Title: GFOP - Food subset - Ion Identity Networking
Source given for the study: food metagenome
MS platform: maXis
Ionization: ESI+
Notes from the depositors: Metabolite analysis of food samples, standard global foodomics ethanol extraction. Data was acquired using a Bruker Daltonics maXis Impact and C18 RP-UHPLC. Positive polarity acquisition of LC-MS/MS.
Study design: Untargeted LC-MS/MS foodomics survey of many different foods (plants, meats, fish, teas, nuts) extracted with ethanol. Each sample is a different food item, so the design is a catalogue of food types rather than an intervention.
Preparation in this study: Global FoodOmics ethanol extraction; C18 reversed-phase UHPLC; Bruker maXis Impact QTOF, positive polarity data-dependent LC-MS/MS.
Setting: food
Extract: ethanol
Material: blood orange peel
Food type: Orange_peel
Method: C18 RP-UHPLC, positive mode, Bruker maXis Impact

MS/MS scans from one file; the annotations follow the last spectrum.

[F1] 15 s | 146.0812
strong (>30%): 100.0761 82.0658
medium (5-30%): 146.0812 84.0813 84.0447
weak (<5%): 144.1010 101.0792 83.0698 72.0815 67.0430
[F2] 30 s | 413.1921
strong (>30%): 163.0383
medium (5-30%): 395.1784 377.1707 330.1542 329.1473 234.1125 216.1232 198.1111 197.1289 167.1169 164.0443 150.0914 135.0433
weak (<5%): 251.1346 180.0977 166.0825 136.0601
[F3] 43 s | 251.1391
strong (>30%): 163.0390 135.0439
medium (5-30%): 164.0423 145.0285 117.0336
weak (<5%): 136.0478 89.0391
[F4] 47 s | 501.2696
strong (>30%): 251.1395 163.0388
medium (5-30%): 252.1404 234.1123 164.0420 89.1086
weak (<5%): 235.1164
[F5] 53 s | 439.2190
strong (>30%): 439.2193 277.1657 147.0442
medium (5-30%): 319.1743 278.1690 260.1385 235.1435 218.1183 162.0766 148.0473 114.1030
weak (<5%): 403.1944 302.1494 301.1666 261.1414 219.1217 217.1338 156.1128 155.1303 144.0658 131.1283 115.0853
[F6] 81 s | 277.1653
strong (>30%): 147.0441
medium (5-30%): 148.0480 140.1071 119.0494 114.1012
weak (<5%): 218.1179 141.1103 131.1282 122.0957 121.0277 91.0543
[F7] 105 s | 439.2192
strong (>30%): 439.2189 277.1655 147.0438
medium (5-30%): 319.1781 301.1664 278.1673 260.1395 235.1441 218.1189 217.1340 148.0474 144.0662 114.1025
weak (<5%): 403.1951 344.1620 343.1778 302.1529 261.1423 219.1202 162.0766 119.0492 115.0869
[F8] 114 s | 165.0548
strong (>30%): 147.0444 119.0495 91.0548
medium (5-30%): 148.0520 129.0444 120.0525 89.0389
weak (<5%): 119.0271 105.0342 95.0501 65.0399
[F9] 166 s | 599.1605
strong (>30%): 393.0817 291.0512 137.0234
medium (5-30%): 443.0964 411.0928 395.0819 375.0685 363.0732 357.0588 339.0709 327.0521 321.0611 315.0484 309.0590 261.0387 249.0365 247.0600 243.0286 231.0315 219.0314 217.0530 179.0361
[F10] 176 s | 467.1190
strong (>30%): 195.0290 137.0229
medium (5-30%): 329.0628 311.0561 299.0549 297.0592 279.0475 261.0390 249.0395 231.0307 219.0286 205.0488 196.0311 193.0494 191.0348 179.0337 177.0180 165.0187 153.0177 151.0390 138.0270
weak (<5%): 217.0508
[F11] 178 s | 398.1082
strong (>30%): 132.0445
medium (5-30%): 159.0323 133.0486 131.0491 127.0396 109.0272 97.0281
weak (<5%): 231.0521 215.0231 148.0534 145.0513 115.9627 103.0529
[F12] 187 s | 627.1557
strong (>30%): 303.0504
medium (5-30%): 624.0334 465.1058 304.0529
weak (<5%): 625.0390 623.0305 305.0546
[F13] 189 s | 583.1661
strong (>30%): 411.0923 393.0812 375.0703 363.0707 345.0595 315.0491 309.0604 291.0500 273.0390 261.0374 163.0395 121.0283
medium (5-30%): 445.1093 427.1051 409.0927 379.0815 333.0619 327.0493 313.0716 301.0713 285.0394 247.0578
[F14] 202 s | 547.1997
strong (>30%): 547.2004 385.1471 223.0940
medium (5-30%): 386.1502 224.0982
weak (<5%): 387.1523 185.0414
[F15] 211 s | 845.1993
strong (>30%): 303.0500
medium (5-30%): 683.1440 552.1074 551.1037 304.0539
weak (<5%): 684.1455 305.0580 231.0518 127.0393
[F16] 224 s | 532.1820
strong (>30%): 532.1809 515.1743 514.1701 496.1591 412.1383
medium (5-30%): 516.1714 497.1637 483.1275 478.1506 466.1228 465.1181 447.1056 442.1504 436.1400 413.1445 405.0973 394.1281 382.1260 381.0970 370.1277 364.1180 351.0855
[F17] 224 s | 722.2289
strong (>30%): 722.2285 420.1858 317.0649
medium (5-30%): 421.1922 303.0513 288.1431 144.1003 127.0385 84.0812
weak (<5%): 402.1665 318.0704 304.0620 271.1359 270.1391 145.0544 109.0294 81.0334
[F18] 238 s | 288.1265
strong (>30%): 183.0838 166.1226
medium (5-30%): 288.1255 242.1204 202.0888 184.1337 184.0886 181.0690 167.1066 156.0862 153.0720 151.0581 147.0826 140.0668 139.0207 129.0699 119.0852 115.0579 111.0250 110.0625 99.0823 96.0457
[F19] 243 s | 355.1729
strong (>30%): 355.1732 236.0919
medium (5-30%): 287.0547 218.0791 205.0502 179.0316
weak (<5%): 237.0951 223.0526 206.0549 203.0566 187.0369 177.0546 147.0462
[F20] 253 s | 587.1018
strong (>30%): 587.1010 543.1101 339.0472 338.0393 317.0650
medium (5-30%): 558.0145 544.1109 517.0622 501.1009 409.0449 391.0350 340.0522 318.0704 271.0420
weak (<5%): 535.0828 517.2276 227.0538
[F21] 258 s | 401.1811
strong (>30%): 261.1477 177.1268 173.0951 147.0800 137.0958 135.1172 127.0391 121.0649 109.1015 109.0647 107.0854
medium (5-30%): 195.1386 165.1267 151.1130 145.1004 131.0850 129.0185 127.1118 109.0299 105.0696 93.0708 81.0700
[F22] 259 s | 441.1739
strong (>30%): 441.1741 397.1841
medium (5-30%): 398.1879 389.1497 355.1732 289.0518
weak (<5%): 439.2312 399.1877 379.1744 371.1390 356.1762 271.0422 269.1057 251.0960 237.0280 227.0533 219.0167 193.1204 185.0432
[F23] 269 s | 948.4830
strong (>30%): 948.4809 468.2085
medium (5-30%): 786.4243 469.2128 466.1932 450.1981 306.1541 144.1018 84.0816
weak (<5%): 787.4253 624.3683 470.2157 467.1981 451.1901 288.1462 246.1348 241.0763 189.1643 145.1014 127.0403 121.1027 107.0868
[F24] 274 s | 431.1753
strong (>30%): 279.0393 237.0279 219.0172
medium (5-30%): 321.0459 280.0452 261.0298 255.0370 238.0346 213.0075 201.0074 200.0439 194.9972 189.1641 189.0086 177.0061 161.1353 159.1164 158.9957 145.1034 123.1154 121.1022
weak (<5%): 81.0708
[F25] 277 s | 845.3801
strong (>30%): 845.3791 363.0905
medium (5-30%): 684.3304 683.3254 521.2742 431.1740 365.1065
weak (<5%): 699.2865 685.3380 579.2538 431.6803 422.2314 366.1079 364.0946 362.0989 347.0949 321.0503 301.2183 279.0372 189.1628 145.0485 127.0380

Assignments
F1 (146.0812): Level 3: related to the [M+H]+ ion of threonine, CC(O)C(N)C(=O)O, with +C2H2 (+26.0157 Da). (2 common, 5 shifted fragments) So [M+H]+ of C6H11NO3. Likely change: C2H2 more (two carbons and a double bond). The link is tentative.
Peak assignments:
- 146.0812 precursor
- 100.0761 C5H10NO+ (loss of CH2O2)
- 84.0447 C4H6NO+ (loss of C2H6O2)
- 82.0658 C5H8N+ (loss of CH2O2 + H2O)
- 72.0815 C4H10N+ (loss of C2H2O3)
F2 (413.1921): Ion C19H29N2O8+, likely [M+H]+ of C19H28N2O8; structure open.
Peak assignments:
- 377.1707 C19H25N2O6+ (loss of 2 H2O)
- 330.1542 C15H24NO7+ (loss of C4H5NO)
- 329.1473 C15H23NO7+•
- 234.1125 C13H16NO3+
- 216.1232 C10H18NO4+
- 197.1289 C10H17N2O2+
- 163.0383 C9H7O3+
- 150.0914 C9H12NO+
- 136.0601 C4H10NO4+
- 135.0433 C8H7O2+
Possible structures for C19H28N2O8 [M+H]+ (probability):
- O=C(C=Cc1ccc(O)c(O)c1)NCCCCNCC(=O)C(O)C(O)C(O)CO (in silico) 17%
- none of these 83%
F3 (251.1391): Composition C13H19N2O3+; not identified further. Estimated probability 1.00.
Peak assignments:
- 163.0390 C9H7O3+ (loss of C4H12N2)
- 135.0439 C8H7O2+
- 117.0336 C8H5O+
F4 (501.2696): Composition C26H37N4O6+; not identified further. Class: Cinnamic acids and derivatives. Estimated probability 1.00.
Peak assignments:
- 251.1395 C13H19N2O3+
- 234.1123 C13H16NO3+
- 163.0388 C9H7O3+
F5 (439.2190): Ion C20H31N4O7+, likely [M+H]+ of C20H30N4O7; structure open. Class: Cinnamic acids and derivatives.
Peak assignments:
- 439.2193 precursor
- 319.1743 C15H27O7+
- 277.1657 C14H21N4O2+
- 260.1385 C14H18N3O2+
- 235.1435 C13H19N2O2+
- 218.1183 C13H16NO2+
- 217.1338 C13H17N2O+
- 162.0766 C6H12NO4+
- 156.1128 C7H14N3O+
- 147.0442 C9H7O2+
- 144.0658 C6H10NO3+
- 114.1030 C5H12N3+
Possible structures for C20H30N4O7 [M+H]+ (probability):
- N=C(NCCCCNC(=O)C=Cc1ccc(O)cc1)NC1OC(CO)C(O)C(O)C1O (in silico) 15%
- none of these 85%
F6 (277.1653): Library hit: Coumaroyl agmatine; C14H20N4O2; [M+H]+; NC(N)=NCCCCNC(=O)C=Cc1ccc(O)cc1. Isomers are not excluded. (Cinnamic acids and derivatives).
Peak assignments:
- 218.1179 C13H16NO2+ (loss of CH5N3)
- 147.0441 C9H7O2+ coumaroyl acylium
- 119.0494 C8H7O+
- 91.0543 C7H7+ benzyl/tropylium
F7 (439.2192): Ion C20H31N4O7+, likely [M+H]+ of C20H30N4O7; structure open. Class: Cinnamic acids and derivatives.
Peak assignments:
- 439.2189 precursor
- 277.1655 C14H21N4O2+
- 260.1395 C14H18N3O2+
- 235.1441 C13H19N2O2+
- 218.1189 C13H16NO2+
- 217.1340 C13H17N2O+
- 162.0766 C6H12NO4+
- 147.0438 C9H7O2+
- 144.0662 C6H10NO3+
- 114.1025 C5H12N3+
Possible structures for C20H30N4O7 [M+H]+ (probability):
- N=C(NCCCCNC(=O)C=Cc1ccc(O)cc1)NC1OC(CO)C(O)C(O)C1O (in silico) 15%
- none of these 85%
F8 (165.0548): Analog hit: 4-Hydroxyphenyllactic acid | CC(O)(C(=O)O)c1ccc(O)cc1 | [M+H]+ | delta -18.0106 | -H2O. (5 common, 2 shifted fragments) That gives C9H9O3+. Likely change: water lost: an anhydro form, or an in-source dehydration ion of the same compound. The scaffold is a hypothesis.
Peak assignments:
- 147.0444 C9H7O2+ (loss of H2O)
- 119.0495 C8H7O+ (loss of CH2O2)
- 105.0342 C7H5O+ (loss of C2H4O2)
- 95.0501 C6H7O+ (loss of C3H2O2)
- 91.0548 C7H7+ (loss of C2H2O3)
- 89.0389 C7H5+ (loss of C2H4O3)
F9 (599.1605): Ion C26H31O16+, likely [M+H]+ of C26H30O16; structure open. Estimated probability 0.97.
Peak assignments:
- 411.0928 C18H19O11+
- 395.0819 C14H19O13+
- 393.0817 C18H17O10+
- 363.0732 C17H15O9+
- 357.0588 C18H13O8+
- 339.0709 C15H15O9+
- 327.0521 C17H11O7+
- 321.0611 C15H13O8+
- 315.0484 C16H11O7+
- 309.0590 C14H13O8+
- 291.0512 C14H11O7+
- 261.0387 C13H9O6+
- 247.0600 C13H11O5+
- 243.0286 C13H7O5+
- 137.0234 C7H5O3+
F10 (467.1190): Ion C21H23O12+, likely [M+H]+ of C21H22O12; structure open.
Peak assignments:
- 299.0549 C16H11O6+
- 297.0592 C13H13O8+
- 261.0390 C13H9O6+
- 249.0395 C12H9O6+
- 219.0286 C11H7O5+
- 217.0508 C12H9O4+
- 205.0488 C11H9O4+
- 195.0290 C9H7O5+
- 193.0494 C10H9O4+
- 191.0348 C10H7O4+
- 179.0337 C9H7O4+
- 177.0180 C9H5O4+
- 165.0187 C8H5O4+
- 153.0177 C7H5O4+
- 151.0390 C8H7O3+
- 137.0229 C7H5O3+
F11 (398.1082): Ion C17H20NO10+, likely [M+H]+ of C17H19NO10; structure open. Estimated probability 0.94.
Peak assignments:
- 132.0445 C8H6NO+
- 131.0491 C9H7O+
- 127.0396 C6H7O3+
- 97.0281 C5H5O2+
Possible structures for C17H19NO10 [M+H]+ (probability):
- O=C(O)CC(=O)OCC1OC(OC2C(O)=Nc3ccccc32)C(O)C(O)C1O (in silico) 18%
- none of these 82%
F12 (627.1557): Composition C27H31O17+; not identified further. Estimated probability 0.99.
Peak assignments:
- 465.1058 C21H21O12+
- 303.0504 C15H11O7+
Possible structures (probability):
- Delphinidin 3,5-diglucoside, OCC1OC(Oc2cc3c(OC4OC(CO)C(O)C(O)C4O)cc(O)cc3[o+]c2-c2cc(O)c(O)c(O)c2)C(O)C(O)C1O as [M]+ 18%
- q-Gal-glu, O=c1c(OC2OC(CO)C(O)C(O)C2O)c(-c2ccc(O)c(O)c2)oc2cc(OC3OC(CO)C(O)C(O)C3O)cc(O)c12 as [M+H]+ 8%
- none of these 74%
F13 (583.1661): Ion C26H31O15+, likely [M+H]+ of C26H30O15; structure open.
Peak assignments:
- 411.0923 C18H19O11+
- 393.0812 C18H17O10+
- 375.0703 C18H15O9+
- 363.0707 C17H15O9+
- 345.0595 C17H13O8+
- 333.0619 C16H13O8+
- 327.0493 C17H11O7+
- 315.0491 C16H11O7+
- 313.0716 C17H13O6+
- 309.0604 C14H13O8+
- 301.0713 C16H13O6+
- 291.0500 C14H11O7+
- 285.0394 C15H9O6+
- 273.0390 C14H9O6+
- 163.0395 C9H7O3+
- 121.0283 C7H5O2+
Possible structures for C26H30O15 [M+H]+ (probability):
- O=C(CC(=O)c1c(O)c(C2OCC(O)C(O)C2O)c(O)c(C2OC(CO)C(O)C(O)C2O)c1O)c1ccc(O)cc1 12%
- none of these 88%
F14 (547.1997): Ion C22H36NaO14+, likely [M+Na]+ of C22H36O14; structure open. Estimated probability 0.98.
Peak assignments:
- 547.2004 precursor
- 385.1471 C16H26NaO9+
- 223.0940 C10H16NaO4+
- 185.0414 C6H10NaO5+
F15 (845.1993): Ion C35H41O24+, likely [M+H]+ of C35H40O24; structure open. Class: Flavonoids.
Peak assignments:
- 683.1440 C29H31O19+
- 551.1037 C24H23O15+
- 303.0500 C15H11O7+
F16 (532.1820): Ion C26H30NO11+, likely [M+H]+ of C26H29NO11; structure open. Estimated probability 0.97.
Peak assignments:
- 532.1809 precursor
- 514.1701 C26H28NO10+ (loss of H2O)
- 496.1591 C26H26NO9+ (loss of 2 H2O)
- 483.1275 C25H23O10+ (loss of CH7NO)
- 478.1506 C26H24NO8+ (loss of 3 H2O)
- 465.1181 C25H21O9+ (loss of CH9NO2)
- 447.1056 C25H19O8+ (loss of CH11NO3)
- 442.1504 C23H24NO8+ (loss of C3H6O3)
- 436.1400 C24H22NO7+ (loss of C2H8O4)
- 412.1383 C22H22NO7+
- 405.0973 C23H17O7+
- 394.1281 C22H20NO6+
- 382.1260 C18H22O9+•
- 381.0970 C21H17O7+
- 370.1277 C20H20NO6+
- 364.1180 C21H18NO5+
- 351.0855 C20H15O6+
F17 (722.2289): No confident match or formula.
F18 (288.1265): Composition C13H22NO4S+; not identified further. Class: Carboxylic acids and derivatives. Estimated probability 0.94.
Peak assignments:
- 288.1255 precursor
- 242.1204 C12H20NO2S+ (loss of CH2O2)
- 202.0888 C9H16NO2S+ (loss of C4H6O2)
- 184.1337 C10H18NO2+
- 183.0838 C10H15OS+
- 181.0690 C10H13OS+
- 167.1066 C10H15O2+
- 166.1226 C10H16NO+
- 151.0581 C9H11S+
- 139.0207 C7H7OS+
- 129.0699 C10H9+
- 119.0852 C9H11+
- 115.0579 C6H11S+
F19 (355.1729): Not annotated.
F20 (587.1018): Ion C25H24NaO15+, likely [M+Na]+ of C25H24O15; structure open. Class: Flavonoids.
Peak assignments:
- 587.1010 precursor
- 543.1101 C24H24NaO13+ (loss of CO2)
- 501.1009 C22H22NaO12+ (loss of C3H2O3)
- 339.0472 C16H12NaO7+
- 338.0393 C16H11NaO7+•
- 271.0420 C9H12NaO8+
- 227.0538 C8H12NaO6+
Possible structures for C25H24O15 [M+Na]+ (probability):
- Isorhamnetin 3-(6''-malonylglucoside), COc1cc(-c2oc3cc(O)cc(O)c3c(=O)c2OC2OC(COC(=O)CC(=O)O)C(O)C(O)C2O)ccc1O 24%
- COc1cc(O)c2c(=O)c(OC3OC(COC(=O)CC(=O)O)C(O)C(O)C3O)c(-c3ccc(O)c(O)c3)oc2c1 (in silico) 12%
- none of these 64%
F21 (401.1811): Composition C19H29O9+; not identified further.
Peak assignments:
- 261.1477 C16H21O3+
- 195.1386 C12H19O2+
- 177.1268 C12H17O+
- 165.1267 C11H17O+
- 147.0800 C10H11O+
- 145.1004 C11H13+
- 137.0958 C9H13O+
- 135.1172 C10H15+
- 131.0850 C10H11+
- 129.0185 C5H5O4+
- 127.1118 C8H15O+
- 127.0391 C6H7O3+
- 121.0649 C8H9O+
- 109.1015 C8H13+
- 109.0647 C7H9O+
- 107.0854 C8H11+
- 105.0696 C8H9+
- 93.0708 C7H9+
- 81.0700 C6H9+
F22 (441.1739): Ion C19H30NaO10+, likely [M+Na]+ of C19H30O10; structure open.
Peak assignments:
- 441.1741 precursor
- 397.1841 C18H30NaO8+ (loss of CO2)
- 355.1732 C16H28NaO7+ (loss of C3H2O3)
- 289.0518 C9H14NaO9+
F23 (948.4830): Not annotated.
F24 (431.1753): Not annotated.
F25 (845.3801): Ion C38H62NaO19+, likely [M+Na]+ of C38H62O19; structure open. Class: Prenol lipids. Estimated probability 0.90.
Peak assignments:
- 845.3791 precursor
- 699.2865 C31H48NaO16+
- 685.3380 C32H54NaO14+
- 684.3304 C32H53NaO14+•
- 683.3254 C32H52NaO14+
- 431.1740 C16H31O13+
- 347.0949 C12H20NaO10+
